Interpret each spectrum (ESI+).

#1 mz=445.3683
(81.070, 9.5) [C6H9+]
(95.086, 12.6) [C7H11+]
(109.101, 13.0) [C8H13+]
(135.117, 7.7) [C10H15+]
(175.112, 17.3) [C12H15O+]
(193.123, 11.9) [C12H17O2+]
(201.127, 9.1) [C14H17O+]
(409.347, 11.8) [C29H45O+ (2 H2O lost)]
(427.358, 100.0) [C29H47O2+ (H2O lost)]
(445.368, 23.0) [C29H49O3+ precursor]
-> Likely formula C29H48O3 ([M+H]+, ion C29H49O3+). Confidence 0.72. RT 515 s.
Chance of each structure for C29H48O3 [M+H]+: 0.16 CC(C)CCCC(C)C1CCC2(C)C3C(=O)CC4C(C)C(O)CCC4(C)C34OC4CC12C; 0.84 not listed

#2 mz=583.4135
(81.070, 9.9) [C6H9+]
(95.086, 8.8) [C7H11+]
(109.101, 100.0) [C8H13+]
(119.086, 8.0) [C9H11+]
(127.112, 10.0) [C8H15O+]
(133.065, 29.9) [C9H9O+]
(145.101, 7.6) [C11H13+]
(151.112, 7.7) [C10H15O+]
(157.101, 8.8) [C12H13+]
(203.144, 18.4) [C14H19O+]
-> Likely formula C40H54O3 ([M+H]+, ion C40H55O3+). Confidence 0.93. RT 540 s.
Chance of each structure for C40H54O3 [M+H]+: 0.10 CC(C#CC1=C(C)CC(O)CC1(C)C)=CC=CC(C)=CC=CC=C(C)C=CC=C(C)C=CC(=O)C1(C)CC(O)CC1(C)C (in silico); 0.06 CC(C=CC=C(C)C=CC1=C(C)C(=O)CCC1(C)C)=CC=CC=C(C)C=CC=C(C)C=CC1C(C)C(=O)C(O)CC1(C)C; 0.84 not listed

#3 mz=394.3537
(85.065, 20.9) [C5H9O+]
(89.060, 86.6)
(95.085, 5.5) [C7H11+]
(107.070, 10.9) [C4H11O3+]
(113.096, 3.8)
(119.086, 4.2) [C9H11+]
(133.086, 44.0)
(151.097, 9.7) [C6H15O4+]
(177.112, 10.8)
(195.123, 100.0) [C8H19O5+]
-> Likely formula C21H44O5 ([M+NH4]+, ion C21H48NO5+). Class: Organooxygen compounds. Confidence 0.97. RT 374 s.
Chance of each structure for C21H44O5 [M+NH4]+: 0.13 2-[2-[2-(2-tridecoxyethoxy)ethoxy]ethoxy]ethanol, CCCCCCCCCCCCCOCCOCCOCCOCCO; 0.06 2-[2-[2-(2-tridecan-7-yloxyethoxy)ethoxy]ethoxy]ethanol, CCCCCCC(CCCCCC)OCCOCCOCCOCCO; 0.04 CCCCCCCCCCCC(C)OCCOCCOCCOCCO (in silico); 0.77 not listed

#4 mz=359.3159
(81.070, 64.5) [C6H9+]
(83.086, 45.0) [C6H11+]
(85.101, 86.7) [C6H13+]
(95.086, 89.0) [C7H11+]
(97.101, 56.1) [C7H13+]
(109.101, 56.4) [C8H13+]
(111.117, 24.6) [C8H15+]
(123.117, 32.3) [C9H15+]
(285.279, 19.8) [C18H37O2+ (C3H6O2 lost)]
(341.305, 100.0) [C21H41O3+ (H2O lost)]
-> [M+H]+ of C21H42O4. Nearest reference: MG 18:0; the fit is partial. Branching and the place of the chain on the backbone are not determined. RT 462 s.

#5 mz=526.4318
(87.044, 3.4)
(89.060, 100.0)
(133.086, 66.1)
(177.113, 14.4)
(197.998, 2.9)
(250.803, 3.1)
(283.173, 3.9)
(327.202, 38.0) [C14H31O8+]
(427.675, 3.0)
(496.353, 3.4)
-> Likely formula C27H56O8 ([M+NH4]+, ion C27H60NO8+). Class: Organooxygen compounds. Confidence 0.98. RT 366 s.
Chance of each structure for C27H56O8 [M+NH4]+: 0.19 CCCCCCCCCCCCCOCCOCCOCCOCCOCCOCCOCCO; 0.10 CCCCCCCCCCCC(C)OCCOCCOCCOCCOCCOCCOCCO (in silico); 0.71 not listed

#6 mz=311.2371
(93.070, 100.0) [C7H9+]
(95.049, 64.0) [C6H7O+]
(95.086, 80.7) [C7H11+]
(105.070, 50.1) [C8H9+]
(107.086, 50.0) [C8H11+]
(109.101, 50.6) [C8H13+]
(119.086, 60.2) [C9H11+]
(121.101, 70.2)
(145.101, 43.7) [C11H13+]
(159.117, 66.3) [C12H15+]
-> Composition C22H31O+; not identified further. Confidence 0.99. RT 478 s.

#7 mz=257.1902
(95.086, 17.5) [C7H11+]
(121.101, 30.3)
(157.101, 20.6) [C12H13+]
(159.117, 17.5) [C12H15+ (C6H10O lost)]
(173.133, 18.7) [C13H17+ (C5H8O lost)]
(199.148, 23.8) [C15H19+ (C3H6O lost)]
(213.164, 24.0) [C16H21+ (C2H4O lost)]
(215.180, 22.2) [C16H23+ (C2H2O lost)]
(239.146, 17.5)
(257.190, 100.0) [C18H25O+ precursor]
-> Composition C18H25O+; not identified further. Class: Prenol lipids. Confidence 1.00. RT 326 s.

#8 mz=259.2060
(119.086, 38.9) [C9H11+]
(123.117, 18.4) [C9H15+]
(133.101, 19.8) [C10H13+]
(135.081, 18.6) [C9H11O+]
(145.101, 22.9) [C11H13+]
(159.117, 28.2) [C12H15+]
(161.133, 25.9) [C12H17+ (C6H10O lost)]
(175.148, 100.0) [C13H19+ (C5H8O lost)]
(201.164, 25.2) [C15H21+ (C3H6O lost)]
(259.206, 37.9) [C18H27O+ precursor]
-> Composition C18H27O+; not identified further. Class: Prenol lipids. Confidence 1.00. RT 389 s.

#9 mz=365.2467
(105.070, 21.8) [C8H9+]
(119.086, 26.7) [C9H11+]
(121.101, 21.5)
(133.065, 100.0) [C9H9O+]
(139.112, 23.3) [C9H15O+]
(145.101, 25.7) [C11H13+]
(157.101, 28.0) [C12H13+]
(161.096, 34.3) [C11H13O+]
(203.143, 46.8) [C14H19O+]
(263.201, 62.9) [C17H27O2+]
-> Likely formula C25H32O2 ([M+H]+, ion C25H33O2+). Confidence 0.98. RT 391 s.
Chance of each structure for C25H32O2 [M+H]+: 0.09 CC(C=O)=CC=CC=C(C)C=CC=C(C)C=CC1=C(C)C(=O)CCC1(C)C (in silico); 0.04 CC(C=CC1=C(O)CCCC1(C)C)=CC=CC(C)=Cc1ccc(O)c(C)c1; 0.87 not listed

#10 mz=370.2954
(85.101, 28.1) [C6H13+]
(89.060, 28.7)
(93.070, 9.4) [C7H9+]
(121.065, 68.9) [C8H9O+]
(133.086, 20.7)
(139.075, 7.0) [C8H11O2+]
(147.081, 4.3) [C10H11O+]
(161.132, 4.2) [C12H17+]
(165.091, 58.7) [C10H13O2+]
(227.128, 100.0) [C12H19O4+]
-> Likely formula C21H36O4 ([M+NH4]+, ion C21H40NO4+). Class: Phenol ethers. Confidence 0.99. RT 335 s.
Chance of each structure for C21H36O4 [M+NH4]+: 0.29 CCCCCCC(C)(C)c1ccc(OCCOCCOCCO)cc1; 0.71 not listed

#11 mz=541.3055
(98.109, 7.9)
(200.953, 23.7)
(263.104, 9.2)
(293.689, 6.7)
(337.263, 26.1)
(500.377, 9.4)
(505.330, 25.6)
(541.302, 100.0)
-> Not annotated. RT 535 s.

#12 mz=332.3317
(91.054, 43.6) [C7H7+]
(95.086, 1.2)
(105.034, 2.4)
(114.949, 1.4)
(149.060, 30.7)
(195.970, 2.5)
(240.269, 24.8) [C16H34N+ (C7H8 lost)]
(332.331, 100.0) [C23H42N+ precursor]
-> Composition C23H42N+; not identified further. Class: Benzene and substituted derivatives. Confidence 1.00. RT 351 s.

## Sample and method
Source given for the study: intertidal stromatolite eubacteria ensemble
MS platform: Q Exactive
Preparation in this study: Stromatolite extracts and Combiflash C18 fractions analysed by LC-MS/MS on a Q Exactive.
Setting: intertidal pool
Project: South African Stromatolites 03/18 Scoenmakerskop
